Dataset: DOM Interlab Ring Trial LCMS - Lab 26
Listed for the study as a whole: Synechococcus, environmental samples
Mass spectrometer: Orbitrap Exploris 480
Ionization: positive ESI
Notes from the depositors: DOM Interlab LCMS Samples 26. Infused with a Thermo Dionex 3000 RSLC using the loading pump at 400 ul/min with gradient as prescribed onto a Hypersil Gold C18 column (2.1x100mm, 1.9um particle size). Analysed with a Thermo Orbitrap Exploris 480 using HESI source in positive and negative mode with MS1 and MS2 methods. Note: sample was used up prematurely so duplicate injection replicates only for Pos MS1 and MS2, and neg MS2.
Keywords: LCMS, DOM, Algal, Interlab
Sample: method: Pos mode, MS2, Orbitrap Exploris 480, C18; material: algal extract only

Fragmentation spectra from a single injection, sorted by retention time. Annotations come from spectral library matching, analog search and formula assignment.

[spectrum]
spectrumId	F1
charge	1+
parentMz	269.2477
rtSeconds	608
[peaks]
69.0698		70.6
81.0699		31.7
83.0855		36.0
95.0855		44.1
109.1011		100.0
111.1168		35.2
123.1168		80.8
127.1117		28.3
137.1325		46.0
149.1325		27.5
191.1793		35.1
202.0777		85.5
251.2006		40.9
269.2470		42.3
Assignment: C17H33O2+; most likely C17H32O2 as [M+H]+. No structure assigned. (p = 0.94).
Peak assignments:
  69.0698 = C5H9+
  81.0699 = C6H9+ (loss of C11H24O2)
  83.0855 = C6H11+ (loss of C11H22O2)
  95.0855 = C7H11+ (loss of C10H22O2)
  109.1011 = C8H13+ (loss of C9H20O2)
  111.1168 = C8H15+ (loss of C9H18O2)
  123.1168 = C9H15+ (loss of C8H18O2)
  127.1117 = C8H15O+ (loss of C9H18O)
  137.1325 = C10H17+ (loss of C7H16O2)
  191.1793 = C14H23+ (loss of C3H10O2)
  269.2470 = C17H33O2+ precursor

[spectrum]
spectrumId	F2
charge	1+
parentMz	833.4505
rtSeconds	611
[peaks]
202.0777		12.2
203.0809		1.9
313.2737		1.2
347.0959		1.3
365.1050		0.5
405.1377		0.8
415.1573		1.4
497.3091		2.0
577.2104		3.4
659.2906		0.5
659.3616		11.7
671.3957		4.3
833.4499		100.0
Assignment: Unassigned.

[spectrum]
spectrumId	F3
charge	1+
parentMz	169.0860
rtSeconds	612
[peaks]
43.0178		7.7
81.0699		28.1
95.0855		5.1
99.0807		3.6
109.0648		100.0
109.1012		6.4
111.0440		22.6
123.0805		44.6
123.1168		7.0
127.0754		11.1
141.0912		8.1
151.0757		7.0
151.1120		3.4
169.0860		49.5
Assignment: C9H13O3+; most likely C9H12O3 as [M+H]+. No structure assigned. (p = 0.83).
Candidates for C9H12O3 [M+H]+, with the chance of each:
  0.27 3-methyl-2-(3-oxobutyl)-2H-furan-5-one, CC(=O)CCC1OC(=O)C=C1C
  0.14 3,5-dimethyl-5-(2-oxopropyl)furan-2-one, CC(=O)CC1(C)C=C(C)C(=O)O1
  0.05 CC(=O)CCC1=C(C)COC1=O (in silico)
  0.54 none of these
Peak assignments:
  43.0178 = C2H3O+ (loss of C7H10O2)
  81.0699 = C6H9+ (loss of C3H4O3)
  95.0855 = C7H11+ (loss of C2H2O3)
  109.0648 = C7H9O+ (loss of C2H4O2)
  111.0440 = C6H7O2+ (loss of C3H6O)
  123.0805 = C8H11O+ (loss of CH2O2)
  127.0754 = C7H11O2+ (loss of C2H2O)
  141.0912 = C8H13O2+ (loss of CO)
  151.0757 = C9H11O2+ (loss of H2O)
  169.0860 = C9H13O3+ precursor

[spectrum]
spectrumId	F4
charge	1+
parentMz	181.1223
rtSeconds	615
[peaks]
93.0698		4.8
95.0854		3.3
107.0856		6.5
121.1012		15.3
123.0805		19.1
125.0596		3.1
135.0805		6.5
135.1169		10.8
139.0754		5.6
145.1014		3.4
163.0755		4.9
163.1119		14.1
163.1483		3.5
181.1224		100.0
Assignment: The ion is C11H17O2+. (p = 1.00).
Peak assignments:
  93.0698 = C7H9+ (loss of C4H8O2)
  95.0854 = C7H11+ (loss of C4H6O2)
  107.0856 = C8H11+ (loss of C3H6O2)
  121.1012 = C9H13+ (loss of C2H4O2)
  123.0805 = C8H11O+ (loss of C3H6O)
  125.0596 = C7H9O2+ (loss of C4H8)
  135.0805 = C9H11O+ (loss of C2H6O)
  135.1169 = C10H15+ (loss of CH2O2)
  139.0754 = C8H11O2+ (loss of C3H6)
  145.1014 = C11H13+ (loss of 2 H2O)
  163.1119 = C11H15O+ (loss of H2O)
  181.1224 = C11H17O2+ precursor

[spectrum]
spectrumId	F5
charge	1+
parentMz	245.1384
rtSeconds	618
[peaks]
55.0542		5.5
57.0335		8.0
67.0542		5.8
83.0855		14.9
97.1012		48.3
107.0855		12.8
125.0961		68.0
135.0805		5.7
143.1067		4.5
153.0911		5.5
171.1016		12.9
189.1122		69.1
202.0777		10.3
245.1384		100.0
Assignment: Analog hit: Diethyl 2-methyl-3-oxosuccinate | CCOC(=O)C(=O)C(C)C(=O)OCC | [M+H]+ | delta +42.0470 | +C3H6. That gives C12H20O5 ([M+H]+). The formula is firmer than the structure.
Peak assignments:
  55.0542 = C4H7+ (loss of C8H14O5)
  57.0335 = C3H5O+ (loss of C9H16O4)
  67.0542 = C5H7+ (loss of C7H14O5)
  83.0855 = C6H11+ (loss of C6H10O5)
  97.1012 = C7H13+ (loss of C5H8O5)
  107.0855 = C8H11+ (loss of C4H10O5)
  125.0961 = C8H13O+ (loss of C4H8O4)
  135.0805 = C9H11O+ (loss of C3H10O4)
  153.0911 = C9H13O2+ (loss of C3H8O3)
  171.1016 = C9H15O3+ (loss of C3H6O2)
  189.1122 = C9H17O4+ (loss of C3H4O)
  245.1384 = C12H21O5+ precursor

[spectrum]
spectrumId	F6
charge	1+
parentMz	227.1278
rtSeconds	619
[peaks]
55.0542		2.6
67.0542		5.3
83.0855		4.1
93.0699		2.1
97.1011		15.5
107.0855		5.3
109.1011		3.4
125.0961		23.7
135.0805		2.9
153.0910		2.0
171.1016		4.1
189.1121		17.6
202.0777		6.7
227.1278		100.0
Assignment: The ion is C12H19O4+. (p = 1.00).
Peak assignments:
  55.0542 = C4H7+ (loss of C8H12O4)
  67.0542 = C5H7+ (loss of C7H12O4)
  83.0855 = C6H11+ (loss of C6H8O4)
  93.0699 = C7H9+ (loss of C5H10O4)
  97.1011 = C7H13+ (loss of C5H6O4)
  107.0855 = C8H11+ (loss of C4H8O4)
  109.1011 = C8H13+ (loss of C4H6O4)
  125.0961 = C8H13O+ (loss of C4H6O3)
  135.0805 = C9H11O+ (loss of C3H8O3)
  153.0910 = C9H13O2+ (loss of C3H6O2)
  171.1016 = C9H15O3+ (loss of C3H4O)
  189.1121 = C9H17O4+ (loss of C3H2)
  227.1278 = C12H19O4+ precursor

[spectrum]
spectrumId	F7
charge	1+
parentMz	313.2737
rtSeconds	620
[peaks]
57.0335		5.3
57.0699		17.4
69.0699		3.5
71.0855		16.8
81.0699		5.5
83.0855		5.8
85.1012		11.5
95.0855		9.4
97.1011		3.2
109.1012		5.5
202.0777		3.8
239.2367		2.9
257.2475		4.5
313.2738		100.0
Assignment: The ion is C19H37O3+. (p = 1.00).
Peak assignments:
  57.0335 = C3H5O+
  57.0699 = C4H9+
  69.0699 = C5H9+
  71.0855 = C5H11+
  81.0699 = C6H9+
  83.0855 = C6H11+
  85.1012 = C6H13+
  95.0855 = C7H11+
  97.1011 = C7H13+
  109.1012 = C8H13+
  239.2367 = C16H31O+ (loss of C3H6O2)
  257.2475 = C16H33O2+ (loss of C3H4O)
  313.2738 = C19H37O3+ precursor

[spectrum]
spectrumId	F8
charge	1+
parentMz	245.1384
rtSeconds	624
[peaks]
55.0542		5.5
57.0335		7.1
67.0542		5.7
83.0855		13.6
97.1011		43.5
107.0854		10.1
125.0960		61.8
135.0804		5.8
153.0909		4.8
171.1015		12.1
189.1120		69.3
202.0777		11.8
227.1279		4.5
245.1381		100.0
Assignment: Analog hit: Diethyl 2-methyl-3-oxosuccinate | CCOC(=O)C(=O)C(C)C(=O)OCC | [M+H]+ | delta +42.0470 | +C3H6. Ion C12H21O5+, neutral C12H20O5. The link is tentative.
Peak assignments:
  55.0542 = C4H7+ (loss of C8H14O5)
  57.0335 = C3H5O+ (loss of C9H16O4)
  67.0542 = C5H7+ (loss of C7H14O5)
  83.0855 = C6H11+ (loss of C6H10O5)
  97.1011 = C7H13+ (loss of C5H8O5)
  107.0854 = C8H11+ (loss of C4H10O5)
  125.0960 = C8H13O+ (loss of C4H8O4)
  135.0804 = C9H11O+ (loss of C3H10O4)
  153.0909 = C9H13O2+ (loss of C3H8O3)
  171.1015 = C9H15O3+ (loss of C3H6O2)
  189.1120 = C9H17O4+ (loss of C3H4O)
  245.1381 = C12H21O5+ precursor

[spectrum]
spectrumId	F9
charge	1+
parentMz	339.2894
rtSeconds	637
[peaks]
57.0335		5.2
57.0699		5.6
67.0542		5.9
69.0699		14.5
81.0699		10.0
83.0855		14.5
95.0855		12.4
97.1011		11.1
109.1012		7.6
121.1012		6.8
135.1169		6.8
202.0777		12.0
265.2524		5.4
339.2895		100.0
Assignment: The ion is C21H39O3+. (p = 1.00).
Peak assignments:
  57.0335 = C3H5O+
  57.0699 = C4H9+
  67.0542 = C5H7+
  69.0699 = C5H9+
  81.0699 = C6H9+
  83.0855 = C6H11+
  95.0855 = C7H11+
  97.1011 = C7H13+
  109.1012 = C8H13+
  121.1012 = C9H13+
  135.1169 = C10H15+
  265.2524 = C18H33O+ (loss of C3H6O2)
  339.2895 = C21H39O3+ precursor

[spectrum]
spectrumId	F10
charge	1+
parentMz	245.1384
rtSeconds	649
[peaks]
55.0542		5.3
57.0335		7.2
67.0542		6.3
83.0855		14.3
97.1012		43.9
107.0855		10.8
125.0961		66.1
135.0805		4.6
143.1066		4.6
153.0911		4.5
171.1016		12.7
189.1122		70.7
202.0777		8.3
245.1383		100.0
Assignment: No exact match. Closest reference: Diethyl 2-methyl-3-oxosuccinate, CCOC(=O)C(=O)C(C)C(=O)OCC ([M+H]+ 203.0914), shifted by +42.0470 (+C3H6). Formula C12H20O5, [M+H]+. Treat the relationship as a lead only.
Peak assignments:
  55.0542 = C4H7+ (loss of C8H14O5)
  57.0335 = C3H5O+ (loss of C9H16O4)
  67.0542 = C5H7+ (loss of C7H14O5)
  83.0855 = C6H11+ (loss of C6H10O5)
  97.1012 = C7H13+ (loss of C5H8O5)
  107.0855 = C8H11+ (loss of C4H10O5)
  125.0961 = C8H13O+ (loss of C4H8O4)
  135.0805 = C9H11O+ (loss of C3H10O4)
  153.0911 = C9H13O2+ (loss of C3H8O3)
  171.1016 = C9H15O3+ (loss of C3H6O2)
  189.1122 = C9H17O4+ (loss of C3H4O)
  245.1383 = C12H21O5+ precursor

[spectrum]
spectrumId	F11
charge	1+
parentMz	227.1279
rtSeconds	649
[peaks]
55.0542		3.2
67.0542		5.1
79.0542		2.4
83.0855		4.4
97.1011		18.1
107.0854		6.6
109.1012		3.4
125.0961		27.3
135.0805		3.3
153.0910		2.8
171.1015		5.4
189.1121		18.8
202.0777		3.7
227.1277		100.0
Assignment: The ion is C12H19O4+. (p = 1.00).
Peak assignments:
  55.0542 = C4H7+ (loss of C8H12O4)
  67.0542 = C5H7+ (loss of C7H12O4)
  79.0542 = C6H7+ (loss of C6H12O4)
  83.0855 = C6H11+ (loss of C6H8O4)
  97.1011 = C7H13+ (loss of C5H6O4)
  107.0854 = C8H11+ (loss of C4H8O4)
  109.1012 = C8H13+ (loss of C4H6O4)
  125.0961 = C8H13O+ (loss of C4H6O3)
  135.0805 = C9H11O+ (loss of C3H8O3)
  153.0910 = C9H13O2+ (loss of C3H6O2)
  171.1015 = C9H15O3+ (loss of C3H4O)
  189.1121 = C9H17O4+ (loss of C3H2)
  227.1277 = C12H19O4+ precursor

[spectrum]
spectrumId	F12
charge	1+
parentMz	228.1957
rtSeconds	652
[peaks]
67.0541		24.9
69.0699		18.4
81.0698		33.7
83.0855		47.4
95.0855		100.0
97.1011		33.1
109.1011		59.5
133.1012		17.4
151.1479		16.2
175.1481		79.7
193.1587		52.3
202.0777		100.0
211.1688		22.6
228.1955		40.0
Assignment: The ion is C13H26NO2+. (p = 1.00).
Peak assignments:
  67.0541 = C5H7+ (loss of C8H19NO2)
  69.0699 = C5H9+ (loss of C8H17NO2)
  81.0698 = C6H9+ (loss of C7H17NO2)
  83.0855 = C6H11+ (loss of C7H15NO2)
  95.0855 = C7H11+ (loss of C6H15NO2)
  97.1011 = C7H13+ (loss of C6H13NO2)
  109.1011 = C8H13+ (loss of C5H13NO2)
  133.1012 = C10H13+ (loss of C3H13NO2)
  151.1479 = C11H19+ (loss of C2H7NO2)
  175.1481 = C13H19+ (loss of 2 H2O + NH3)
  193.1587 = C13H21O+ (loss of H2O + NH3)
  211.1688 = C13H23O2+ (loss of NH3)
  228.1955 = C13H26NO2+ precursor

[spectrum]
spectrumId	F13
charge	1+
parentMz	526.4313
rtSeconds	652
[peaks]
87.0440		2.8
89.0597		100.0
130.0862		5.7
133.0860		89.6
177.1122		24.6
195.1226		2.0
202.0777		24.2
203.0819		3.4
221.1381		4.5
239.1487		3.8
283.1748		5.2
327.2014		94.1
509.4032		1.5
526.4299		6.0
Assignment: C27H60NO8+; most likely C27H56O8 as [M+NH4]+. No structure assigned. Likely class: Organooxygen compounds. (p = 0.98).
Candidates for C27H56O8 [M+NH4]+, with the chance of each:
  0.19 CCCCCCCCCCCCCOCCOCCOCCOCCOCCOCCOCCO
  0.10 CCCCCCCCCCCC(C)OCCOCCOCCOCCOCCOCCOCCO (in silico)
  0.71 none of these
Peak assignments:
  283.1748 = C12H27O7+
  327.2014 = C14H31O8+ (loss of C13H29N)
  526.4299 = C27H60NO8+ precursor

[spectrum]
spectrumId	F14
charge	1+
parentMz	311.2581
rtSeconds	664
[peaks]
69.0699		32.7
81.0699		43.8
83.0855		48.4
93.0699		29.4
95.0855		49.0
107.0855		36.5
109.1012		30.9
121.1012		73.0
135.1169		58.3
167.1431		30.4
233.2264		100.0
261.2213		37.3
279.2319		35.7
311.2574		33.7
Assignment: The ion is C19H35O3+. (p = 1.00).
Peak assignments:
  69.0699 = C5H9+
  81.0699 = C6H9+
  83.0855 = C6H11+
  93.0699 = C7H9+
  95.0855 = C7H11+
  107.0855 = C8H11+
  109.1012 = C8H13+
  121.1012 = C9H13+ (loss of C10H22O3)
  135.1169 = C10H15+ (loss of C9H20O3)
  167.1431 = C11H19O+ (loss of C8H16O2)
  233.2264 = C17H29+ (loss of C2H6O3)
  261.2213 = C18H29O+ (loss of CH6O2)
  279.2319 = C18H31O2+ (loss of CH4O)
  311.2574 = C19H35O3+ precursor

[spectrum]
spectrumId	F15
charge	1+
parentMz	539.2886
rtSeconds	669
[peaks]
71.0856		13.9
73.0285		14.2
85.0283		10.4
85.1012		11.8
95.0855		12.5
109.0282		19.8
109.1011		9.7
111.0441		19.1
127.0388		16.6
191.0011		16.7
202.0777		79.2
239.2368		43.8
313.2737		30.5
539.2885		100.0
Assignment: The ion is C25H47O10S+. This ion alone may not settle the call. (p = 0.92).
Peak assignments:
  71.0856 = C5H11+
  73.0285 = C3H5O2+
  85.0283 = C4H5O2+
  85.1012 = C6H13+
  95.0855 = C7H11+
  109.0282 = C6H5O2+
  109.1011 = C8H13+
  111.0441 = C6H7O2+
  127.0388 = C6H7O3+
  191.0011 = C6H7O5S+
  239.2368 = C16H31O+
  313.2737 = C19H37O3+
  539.2885 = C25H47O10S+ precursor

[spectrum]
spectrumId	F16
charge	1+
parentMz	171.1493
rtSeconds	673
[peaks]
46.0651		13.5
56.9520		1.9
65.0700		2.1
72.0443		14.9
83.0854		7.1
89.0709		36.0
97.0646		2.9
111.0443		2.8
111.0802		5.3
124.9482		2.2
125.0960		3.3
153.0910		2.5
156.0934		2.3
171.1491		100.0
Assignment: C9H19N2O+; most likely C9H18N2O as [M+H]+. No structure assigned. (p = 0.96).
Candidates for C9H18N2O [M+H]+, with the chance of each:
  0.43 3-Cyclohexyl-1,1-dimethylurea, CN(C)C(=O)NC1CCCCC1
  0.57 none of these
Peak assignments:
  46.0651 = C2H8N+ (loss of C7H11NO)
  72.0443 = C3H6NO+ (loss of C6H13N)
  83.0854 = C6H11+ (loss of C3H8N2O)
  89.0709 = C3H9N2O+ (loss of C6H10)
  97.0646 = C6H9O+ (loss of C3H10N2)
  111.0802 = C7H11O+ (loss of C2H8N2)
  125.0960 = C8H13O+ (loss of CH6N2)
  171.1491 = C9H19N2O+ precursor

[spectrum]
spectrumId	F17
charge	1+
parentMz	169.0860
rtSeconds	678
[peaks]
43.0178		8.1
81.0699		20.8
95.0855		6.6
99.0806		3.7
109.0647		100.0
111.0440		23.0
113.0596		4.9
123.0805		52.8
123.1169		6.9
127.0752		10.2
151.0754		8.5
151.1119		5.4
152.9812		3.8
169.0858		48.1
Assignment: C9H13O3+; most likely C9H12O3 as [M+H]+. No structure assigned. (p = 0.83).
Candidates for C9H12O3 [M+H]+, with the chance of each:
  0.27 3-methyl-2-(3-oxobutyl)-2H-furan-5-one, CC(=O)CCC1OC(=O)C=C1C
  0.14 3,5-dimethyl-5-(2-oxopropyl)furan-2-one, CC(=O)CC1(C)C=C(C)C(=O)O1
  0.05 CC(=O)CCC1=C(C)COC1=O (in silico)
  0.54 none of these
Peak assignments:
  43.0178 = C2H3O+ (loss of C7H10O2)
  81.0699 = C6H9+ (loss of C3H4O3)
  95.0855 = C7H11+ (loss of C2H2O3)
  109.0647 = C7H9O+ (loss of C2H4O2)
  111.0440 = C6H7O2+ (loss of C3H6O)
  113.0596 = C6H9O2+ (loss of C3H4O)
  123.0805 = C8H11O+ (loss of CH2O2)
  127.0752 = C7H11O2+ (loss of C2H2O)
  151.0754 = C9H11O2+ (loss of H2O)
  169.0858 = C9H13O3+ precursor

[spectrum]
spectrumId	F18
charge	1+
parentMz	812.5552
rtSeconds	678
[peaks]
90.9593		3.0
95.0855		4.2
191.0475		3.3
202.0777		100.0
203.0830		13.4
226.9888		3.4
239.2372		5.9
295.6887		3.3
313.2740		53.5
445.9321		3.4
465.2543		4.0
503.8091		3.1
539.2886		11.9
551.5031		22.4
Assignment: Head-group and chain ions give sulfoquinovosyldiacylglycerol: SQDG 16:0_16:0, C41H78O12S, [M+NH4]+.
Peak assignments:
  95.0855 = C7H11+
  239.2372 = C16H31O+
  313.2740 = C19H37O3+
  539.2886 = C25H47O10S+
  551.5031 = C35H67O4+

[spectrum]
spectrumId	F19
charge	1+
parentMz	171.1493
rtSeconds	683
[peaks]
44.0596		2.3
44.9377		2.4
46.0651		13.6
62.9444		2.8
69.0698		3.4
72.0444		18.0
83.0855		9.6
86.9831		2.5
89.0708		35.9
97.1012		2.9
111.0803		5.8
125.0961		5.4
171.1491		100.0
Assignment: C9H19N2O+; most likely C9H18N2O as [M+H]+. No structure assigned. (p = 0.95).
Candidates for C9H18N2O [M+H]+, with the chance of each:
  0.43 3-Cyclohexyl-1,1-dimethylurea, CN(C)C(=O)NC1CCCCC1
  0.57 none of these
Peak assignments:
  46.0651 = C2H8N+ (loss of C7H11NO)
  69.0698 = C5H9+ (loss of C4H10N2O)
  72.0444 = C3H6NO+ (loss of C6H13N)
  83.0855 = C6H11+ (loss of C3H8N2O)
  89.0708 = C3H9N2O+ (loss of C6H10)
  97.1012 = C7H13+ (loss of C2H6N2O)
  111.0803 = C7H11O+ (loss of C2H8N2)
  125.0961 = C8H13O+ (loss of CH6N2)
  171.1491 = C9H19N2O+ precursor

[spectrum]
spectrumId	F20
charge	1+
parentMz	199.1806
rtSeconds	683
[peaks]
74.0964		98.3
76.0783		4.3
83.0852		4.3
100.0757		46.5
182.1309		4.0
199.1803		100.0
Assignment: C11H23N2O+; most likely C11H22N2O as [M+H]+. No structure assigned. Likely class: Organic carbonic acids and derivatives. (p = 0.95).
Candidates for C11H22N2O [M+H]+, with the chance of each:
  0.20 3-cyclohexyl-1,1-diethylurea, CCN(CC)C(=O)NC1CCCCC1
  0.80 none of these
Peak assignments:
  74.0964 = C4H12N+ (loss of C7H11NO)
  83.0852 = C6H11+ (loss of C5H12N2O)
  100.0757 = C5H10NO+ (loss of C6H13N)
  199.1803 = C11H23N2O+ precursor

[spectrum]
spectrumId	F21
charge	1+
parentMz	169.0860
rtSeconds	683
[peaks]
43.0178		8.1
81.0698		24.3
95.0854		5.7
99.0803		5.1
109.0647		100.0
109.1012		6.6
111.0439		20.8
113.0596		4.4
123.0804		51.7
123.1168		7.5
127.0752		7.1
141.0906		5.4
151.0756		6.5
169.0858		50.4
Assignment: C9H13O3+; most likely C9H12O3 as [M+H]+. No structure assigned. (p = 0.83).
Candidates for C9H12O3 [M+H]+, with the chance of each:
  0.27 3-methyl-2-(3-oxobutyl)-2H-furan-5-one, CC(=O)CCC1OC(=O)C=C1C
  0.14 3,5-dimethyl-5-(2-oxopropyl)furan-2-one, CC(=O)CC1(C)C=C(C)C(=O)O1
  0.05 CC(=O)CCC1=C(C)COC1=O (in silico)
  0.54 none of these
Peak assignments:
  43.0178 = C2H3O+ (loss of C7H10O2)
  81.0698 = C6H9+ (loss of C3H4O3)
  95.0854 = C7H11+ (loss of C2H2O3)
  99.0803 = C6H11O+ (loss of C3H2O2)
  109.0647 = C7H9O+ (loss of C2H4O2)
  111.0439 = C6H7O2+ (loss of C3H6O)
  113.0596 = C6H9O2+ (loss of C3H4O)
  123.0804 = C8H11O+ (loss of CH2O2)
  127.0752 = C7H11O2+ (loss of C2H2O)
  141.0906 = C8H13O2+ (loss of CO)
  151.0756 = C9H11O2+ (loss of H2O)
  169.0858 = C9H13O3+ precursor

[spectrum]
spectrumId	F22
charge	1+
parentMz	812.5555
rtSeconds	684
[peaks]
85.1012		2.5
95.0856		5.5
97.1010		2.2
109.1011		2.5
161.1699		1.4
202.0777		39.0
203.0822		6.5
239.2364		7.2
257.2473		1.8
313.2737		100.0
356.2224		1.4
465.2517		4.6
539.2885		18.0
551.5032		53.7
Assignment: SQDG 16:0_16:0, C41H78O12S, [M+NH4]+; sulfoquinovosyldiacylglycerol by its class-specific fragments.
Peak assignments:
  95.0856 = C7H11+
  239.2364 = C16H31O+
  313.2737 = C19H37O3+
  465.2517 = C22H41O8S+
  539.2885 = C25H47O10S+
  551.5032 = C35H67O4+

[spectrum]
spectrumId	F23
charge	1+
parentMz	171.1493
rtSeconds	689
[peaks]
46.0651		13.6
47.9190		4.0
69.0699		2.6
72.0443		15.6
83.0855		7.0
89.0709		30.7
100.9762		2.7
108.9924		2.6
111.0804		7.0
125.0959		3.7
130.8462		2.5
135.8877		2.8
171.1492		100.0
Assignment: C9H19N2O+; most likely C9H18N2O as [M+H]+. No structure assigned. (p = 0.94).
Candidates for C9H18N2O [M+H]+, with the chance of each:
  0.43 3-Cyclohexyl-1,1-dimethylurea, CN(C)C(=O)NC1CCCCC1
  0.57 none of these
Peak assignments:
  46.0651 = C2H8N+ (loss of C7H11NO)
  69.0699 = C5H9+ (loss of C4H10N2O)
  72.0443 = C3H6NO+ (loss of C6H13N)
  83.0855 = C6H11+ (loss of C3H8N2O)
  89.0709 = C3H9N2O+ (loss of C6H10)
  111.0804 = C7H11O+ (loss of C2H8N2)
  125.0959 = C8H13O+ (loss of CH6N2)
  171.1492 = C9H19N2O+ precursor

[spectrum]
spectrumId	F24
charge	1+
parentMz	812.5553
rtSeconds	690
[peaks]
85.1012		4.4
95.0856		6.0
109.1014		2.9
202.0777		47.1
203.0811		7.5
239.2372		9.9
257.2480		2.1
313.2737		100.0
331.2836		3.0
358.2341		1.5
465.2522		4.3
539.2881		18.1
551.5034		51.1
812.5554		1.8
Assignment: [M+NH4]+ of SQDG 16:0_16:0, C41H78O12S (rule-based lipid annotation).
Peak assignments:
  85.1012 = C6H13+
  95.0856 = C7H11+
  239.2372 = C16H31O+
  313.2737 = C19H37O3+
  465.2522 = C22H41O8S+
  539.2881 = C25H47O10S+
  551.5034 = C35H67O4+
  812.5554 = C41H82NO12S+ precursor

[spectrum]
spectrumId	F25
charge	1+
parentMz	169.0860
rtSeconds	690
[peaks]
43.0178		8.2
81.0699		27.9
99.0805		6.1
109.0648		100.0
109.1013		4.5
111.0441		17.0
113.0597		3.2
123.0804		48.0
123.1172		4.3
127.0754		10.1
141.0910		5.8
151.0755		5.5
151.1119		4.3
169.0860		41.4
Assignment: The ion is C9H13O3+. (p = 1.00).
Peak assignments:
  43.0178 = C2H3O+ (loss of C7H10O2)
  81.0699 = C6H9+ (loss of C3H4O3)
  99.0805 = C6H11O+ (loss of C3H2O2)
  109.0648 = C7H9O+ (loss of C2H4O2)
  111.0441 = C6H7O2+ (loss of C3H6O)
  123.0804 = C8H11O+ (loss of CH2O2)
  127.0754 = C7H11O2+ (loss of C2H2O)
  141.0910 = C8H13O2+ (loss of CO)
  151.0755 = C9H11O2+ (loss of H2O)
  169.0860 = C9H13O3+ precursor

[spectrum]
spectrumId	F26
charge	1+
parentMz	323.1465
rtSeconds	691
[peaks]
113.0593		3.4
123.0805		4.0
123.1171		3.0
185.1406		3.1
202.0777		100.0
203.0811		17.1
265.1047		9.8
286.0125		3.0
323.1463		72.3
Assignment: Level 4: C21H23OS+.
Peak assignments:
  265.1047 = C18H17S+ (loss of C3H6O)
  323.1463 = C21H23OS+ precursor

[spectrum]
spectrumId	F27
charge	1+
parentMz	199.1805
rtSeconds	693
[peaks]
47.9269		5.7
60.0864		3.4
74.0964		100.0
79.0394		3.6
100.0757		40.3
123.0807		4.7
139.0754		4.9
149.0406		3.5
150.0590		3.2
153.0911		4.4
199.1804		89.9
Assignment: C11H23N2O+; most likely C11H22N2O as [M+H]+. No structure assigned. (p = 0.95).
Candidates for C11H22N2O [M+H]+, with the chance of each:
  0.24 3-cyclohexyl-1,1-diethylurea, CCN(CC)C(=O)NC1CCCCC1
  0.06 3-(cyclopentylmethyl)-1,1-diethylurea, CCN(CC)C(=O)NCC1CCCC1
  0.70 none of these
Peak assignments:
  74.0964 = C4H12N+ (loss of C7H11NO)
  100.0757 = C5H10NO+ (loss of C6H13N)
  199.1804 = C11H23N2O+ precursor

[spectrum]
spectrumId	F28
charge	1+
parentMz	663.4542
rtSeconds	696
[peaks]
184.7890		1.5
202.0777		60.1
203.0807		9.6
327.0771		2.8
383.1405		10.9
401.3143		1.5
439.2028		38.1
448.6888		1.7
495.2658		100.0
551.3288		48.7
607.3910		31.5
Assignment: [M+H]+ of C42H63O4P. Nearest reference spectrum Tris(2,4-di-tert-butylphenyl)phosphate, CC(C)(C)c1ccc(OP(=O)(Oc2ccc(C(C)(C)C)cc2C(C)(C)C)Oc2ccc(C(C)(C)C)cc2C(C)(C)C)c(C(C)(C)C)c1; the fit is partial, so an isomer is as likely.
Peak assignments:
  383.1405 = C22H24O4P+
  439.2028 = C26H32O4P+
  495.2658 = C30H40O4P+ (loss of C12H24)
  551.3288 = C34H48O4P+ (loss of C8H16)
  607.3910 = C38H56O4P+ (loss of C4H8)

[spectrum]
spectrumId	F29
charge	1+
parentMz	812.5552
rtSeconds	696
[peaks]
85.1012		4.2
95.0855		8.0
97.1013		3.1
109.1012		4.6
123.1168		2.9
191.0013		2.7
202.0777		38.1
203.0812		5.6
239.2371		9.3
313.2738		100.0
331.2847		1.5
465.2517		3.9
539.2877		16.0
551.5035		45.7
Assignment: Fragments are those of a sulfoquinovosyldiacylglycerol. Mass fits SQDG 16:0_16:0, C41H78O12S, as [M+NH4]+.
Peak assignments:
  85.1012 = C6H13+
  95.0855 = C7H11+
  109.1012 = C8H13+
  239.2371 = C16H31O+
  313.2738 = C19H37O3+
  539.2877 = C25H47O10S+
  551.5035 = C35H67O4+

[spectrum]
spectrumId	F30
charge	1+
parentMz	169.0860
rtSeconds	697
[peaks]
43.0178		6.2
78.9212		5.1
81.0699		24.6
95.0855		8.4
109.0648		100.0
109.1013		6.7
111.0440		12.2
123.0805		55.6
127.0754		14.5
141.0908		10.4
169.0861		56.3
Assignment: C9H13O3+; most likely C9H12O3 as [M+H]+. No structure assigned. (p = 0.83).
Candidates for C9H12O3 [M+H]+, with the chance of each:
  0.27 3-methyl-2-(3-oxobutyl)-2H-furan-5-one, CC(=O)CCC1OC(=O)C=C1C
  0.14 3,5-dimethyl-5-(2-oxopropyl)furan-2-one, CC(=O)CC1(C)C=C(C)C(=O)O1
  0.05 CC(=O)CCC1=C(C)COC1=O (in silico)
  0.54 none of these
Peak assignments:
  43.0178 = C2H3O+ (loss of C7H10O2)
  81.0699 = C6H9+ (loss of C3H4O3)
  95.0855 = C7H11+ (loss of C2H2O3)
  109.0648 = C7H9O+ (loss of C2H4O2)
  111.0440 = C6H7O2+ (loss of C3H6O)
  123.0805 = C8H11O+ (loss of CH2O2)
  127.0754 = C7H11O2+ (loss of C2H2O)
  141.0908 = C8H13O2+ (loss of CO)
  169.0861 = C9H13O3+ precursor

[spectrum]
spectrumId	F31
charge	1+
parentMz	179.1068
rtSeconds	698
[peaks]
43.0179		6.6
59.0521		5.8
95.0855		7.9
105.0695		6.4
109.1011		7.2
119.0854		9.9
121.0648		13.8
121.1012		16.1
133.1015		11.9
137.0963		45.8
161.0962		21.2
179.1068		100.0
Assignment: The ion is C11H15O2+. (p = 1.00).
Peak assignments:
  43.0179 = C2H3O+ (loss of C9H12O)
  95.0855 = C7H11+ (loss of C4H4O2)
  105.0695 = C8H9+ (loss of C3H6O2)
  109.1011 = C8H13+ (loss of C3H2O2)
  119.0854 = C9H11+ (loss of C2H4O2)
  121.0648 = C8H9O+ (loss of C3H6O)
  121.1012 = C9H13+ (loss of C2H2O2)
  133.1015 = C10H13+ (loss of CH2O2)
  137.0963 = C9H13O+ (loss of C2H2O)
  161.0962 = C11H13O+ (loss of H2O)
  179.1068 = C11H15O2+ precursor

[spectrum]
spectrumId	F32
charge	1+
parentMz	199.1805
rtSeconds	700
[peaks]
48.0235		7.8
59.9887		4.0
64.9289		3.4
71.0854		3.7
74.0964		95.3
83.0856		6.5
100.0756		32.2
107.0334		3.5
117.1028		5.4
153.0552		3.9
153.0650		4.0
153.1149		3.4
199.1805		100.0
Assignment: C11H23N2O+; most likely C11H22N2O as [M+H]+. No structure assigned. Likely class: Organic carbonic acids and derivatives. (p = 0.93).
Candidates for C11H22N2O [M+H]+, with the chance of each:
  0.20 3-cyclohexyl-1,1-diethylurea, CCN(CC)C(=O)NC1CCCCC1
  0.80 none of these
Peak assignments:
  74.0964 = C4H12N+ (loss of C7H11NO)
  83.0856 = C6H11+ (loss of C5H12N2O)
  100.0756 = C5H10NO+ (loss of C6H13N)
  117.1028 = C5H13N2O+ (loss of C6H10)
  199.1805 = C11H23N2O+ precursor

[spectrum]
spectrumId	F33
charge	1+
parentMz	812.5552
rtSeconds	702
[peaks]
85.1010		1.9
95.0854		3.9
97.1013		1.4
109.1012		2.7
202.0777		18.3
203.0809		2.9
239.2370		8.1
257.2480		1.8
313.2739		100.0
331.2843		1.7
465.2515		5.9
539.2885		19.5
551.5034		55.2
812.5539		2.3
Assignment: SQDG 16:0_16:0, C41H78O12S, [M+NH4]+; sulfoquinovosyldiacylglycerol by its class-specific fragments.
Peak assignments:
  239.2370 = C16H31O+
  313.2739 = C19H37O3+
  465.2515 = C22H41O8S+
  539.2885 = C25H47O10S+
  551.5034 = C35H67O4+
  812.5539 = C41H82NO12S+ precursor
